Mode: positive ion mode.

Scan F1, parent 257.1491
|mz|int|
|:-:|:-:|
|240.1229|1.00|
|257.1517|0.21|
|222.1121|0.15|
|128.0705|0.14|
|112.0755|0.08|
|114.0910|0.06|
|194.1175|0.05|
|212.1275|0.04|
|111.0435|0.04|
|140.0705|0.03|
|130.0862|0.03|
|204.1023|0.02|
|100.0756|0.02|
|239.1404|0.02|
Composition C12H21N2O4+; not identified further. Observed at 118 s.
Assigned peaks: 257.1517 C12H21N2O4+ precursor; 240.1229 C12H18NO4+; 222.1121 C12H16NO3+; 212.1275 C11H18NO3+; 194.1175 C11H16NO2+; 128.0705 C6H10NO2+; 114.0910 C6H12NO+; 112.0755 C6H10NO+

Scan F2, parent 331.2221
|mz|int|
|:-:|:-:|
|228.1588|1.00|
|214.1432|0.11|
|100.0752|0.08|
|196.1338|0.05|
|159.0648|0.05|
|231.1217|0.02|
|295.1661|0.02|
Tentative composition C16H31N2O5+. Another ion of the same compound would help confirm this. Observed at 186 s.
Assigned peaks: 228.1588 C12H22NO3+; 214.1432 C11H20NO3+; 159.0648 C7H11O4+; 100.0752 C5H10NO+

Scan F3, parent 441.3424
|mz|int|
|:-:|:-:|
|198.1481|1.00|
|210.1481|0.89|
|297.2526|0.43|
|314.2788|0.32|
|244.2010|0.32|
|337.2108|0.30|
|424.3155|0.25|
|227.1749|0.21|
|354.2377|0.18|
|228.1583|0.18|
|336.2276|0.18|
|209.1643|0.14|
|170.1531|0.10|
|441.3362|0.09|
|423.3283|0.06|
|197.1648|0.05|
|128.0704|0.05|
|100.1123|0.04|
C23H45N4O4+; most likely C23H44N4O4 as [M+H]+. No structure assigned. Observed at 311 s.
Assigned peaks: 424.3155 C23H42N3O4+; 354.2377 C18H32N3O4+; 336.2276 C20H32O4+•; 314.2788 C17H36N3O2+; 297.2526 C17H33N2O2+; 244.2010 C12H26N3O2+; 228.1583 C12H22NO3+; 227.1749 C12H23N2O2+; 210.1481 C12H20NO2+; 209.1643 C12H21N2O+; 198.1481 C11H20NO2+; 197.1648 C11H21N2O+; 170.1531 C10H20NO+; 128.0704 C6H10NO2+

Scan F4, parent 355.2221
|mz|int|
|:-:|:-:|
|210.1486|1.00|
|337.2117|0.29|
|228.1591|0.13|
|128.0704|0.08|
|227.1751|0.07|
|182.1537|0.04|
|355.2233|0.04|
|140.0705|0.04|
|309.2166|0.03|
C18H31N2O5+; most likely C18H30N2O5 as [M+H]+. No structure assigned. Observed at 311 s.
Assigned peaks: 355.2233 C18H31N2O5+ precursor; 337.2117 C18H29N2O4+; 228.1591 C12H22NO3+; 227.1751 C12H23N2O2+; 210.1486 C12H20NO2+; 182.1537 C11H20NO+; 128.0704 C6H10NO2+

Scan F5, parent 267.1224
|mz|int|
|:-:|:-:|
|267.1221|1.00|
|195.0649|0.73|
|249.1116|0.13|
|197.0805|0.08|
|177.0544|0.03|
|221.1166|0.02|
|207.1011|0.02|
C14H19O5+; most likely C14H18O5 as [M+H]+. No structure assigned. Observed at 315 s.
Assigned peaks: 267.1221 C14H19O5+ precursor; 249.1116 C14H17O4+; 197.0805 C10H13O4+; 195.0649 C10H11O4+; 177.0544 C10H9O3+

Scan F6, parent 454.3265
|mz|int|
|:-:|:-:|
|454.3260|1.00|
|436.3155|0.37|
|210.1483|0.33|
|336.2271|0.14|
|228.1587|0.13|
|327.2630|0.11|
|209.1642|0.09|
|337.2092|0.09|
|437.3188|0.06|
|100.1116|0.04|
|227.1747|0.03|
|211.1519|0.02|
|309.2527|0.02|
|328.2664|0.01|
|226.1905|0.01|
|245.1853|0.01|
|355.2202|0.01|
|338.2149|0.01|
C24H44N3O5+; most likely C24H43N3O5 as [M+H]+. No structure assigned. Observed at 319 s.
Assigned peaks: 454.3260 C24H44N3O5+ precursor; 436.3155 C24H42N3O4+; 336.2271 C18H30N3O3+; 327.2630 C18H35N2O3+; 309.2527 C18H33N2O2+; 228.1587 C12H22NO3+; 227.1747 C12H23N2O2+; 210.1483 C12H20NO2+; 209.1642 C12H21N2O+; 100.1116 C6H14N+

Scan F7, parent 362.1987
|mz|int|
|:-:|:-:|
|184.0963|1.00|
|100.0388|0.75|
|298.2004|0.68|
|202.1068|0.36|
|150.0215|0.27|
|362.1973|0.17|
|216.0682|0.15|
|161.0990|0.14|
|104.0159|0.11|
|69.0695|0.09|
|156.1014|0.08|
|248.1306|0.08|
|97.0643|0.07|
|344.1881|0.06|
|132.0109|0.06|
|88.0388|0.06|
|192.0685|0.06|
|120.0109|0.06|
Tentative composition C17H32NO5S+. Observed at 327 s.
Assigned peaks: 362.1973 C17H32NO5S+ precursor; 344.1881 C17H30NO4S+; 298.2004 C16H28NO4+; 248.1306 C11H22NO3S+; 216.0682 C9H14NO3S+; 202.1068 C9H16NO4+; 192.0685 C7H14NO3S+; 184.0963 C9H14NO3+; 161.0990 C8H17OS+; 156.1014 C8H14NO2+; 150.0215 C4H8NO3S+; 132.0109 C4H6NO2S+; 120.0109 C3H6NO2S+; 104.0159 C3H6NOS+; 100.0388 C4H6NO2+; 97.0643 C6H9O+; 88.0388 C3H6NO2+; 69.0695 C5H9+

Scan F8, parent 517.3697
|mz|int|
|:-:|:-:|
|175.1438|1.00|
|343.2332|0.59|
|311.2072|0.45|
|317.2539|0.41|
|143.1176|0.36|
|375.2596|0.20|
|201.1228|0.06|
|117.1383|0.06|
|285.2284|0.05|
C24H49N6O6+; most likely C24H48N6O6 as [M+H]+. No structure assigned. Observed at 330 s.
Possible structures for C24H48N6O6 [M+H]+ (probability): COC(=O)NCCCCCCNC(=O)NCCCCCCNC(=O)NCCCCCCNC(=O)OC (in silico) 0.21; none of these 0.79
Assigned peaks: 375.2596 C17H35N4O5+; 343.2332 C16H31N4O4+; 317.2539 C15H33N4O3+; 311.2072 C15H27N4O3+; 285.2284 C14H29N4O2+; 201.1228 C9H17N2O3+; 175.1438 C8H19N2O2+; 143.1176 C7H15N2O+; 117.1383 C6H17N2+

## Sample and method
Source given for the study: environmental samples
Acquired on: LTQ Orbitrap Elite
Material: sea spray aerosol on filter
Title: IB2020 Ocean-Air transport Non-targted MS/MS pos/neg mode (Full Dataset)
